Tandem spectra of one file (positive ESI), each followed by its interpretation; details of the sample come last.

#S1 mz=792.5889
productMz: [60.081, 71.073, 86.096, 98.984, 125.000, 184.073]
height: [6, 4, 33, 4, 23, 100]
ann: ["C3H10N+", null, "C5H12N+", "H4O4P+", "C2H6O4P+", "C5H15NO4P+"]
ID: Level 3: PC O-38:6 | C46H82NO7P | [M+H]+. Eluted at 3.8 min.

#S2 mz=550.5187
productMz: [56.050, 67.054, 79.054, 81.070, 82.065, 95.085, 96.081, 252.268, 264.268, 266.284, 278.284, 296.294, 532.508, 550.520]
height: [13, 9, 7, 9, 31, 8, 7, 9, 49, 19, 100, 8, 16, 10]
ann: ["C3H6N+", "C5H7+", "C6H7+", "C6H9+", "C5H8N+", "C7H11+", "C6H10N+", "C17H34N+", "C18H34N+", "C18H36N+", "C19H36N+", "C19H38NO+", "C35H66NO2+ (loss of H2O)", "precursor"]
ID: Lipid: Cer 35:2;O2 (C35H67NO3, [M+H]+). Sum composition; the individual chains are not resolved. Eluted at 4.0 min.

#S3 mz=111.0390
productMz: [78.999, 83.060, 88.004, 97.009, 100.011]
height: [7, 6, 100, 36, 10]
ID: Unknown. Eluted at 5.9 min.

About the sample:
Species: Mus musculus
Instrument: Q Exactive
Sample metadata: method: C8 reverse phase, positive ESI, Q Exactive Plus, ddMS2; time: 89 days; health: uninfected; stomach position: right; material: stomach tissue
Title: Mice GIMap Stomach Positive
Repository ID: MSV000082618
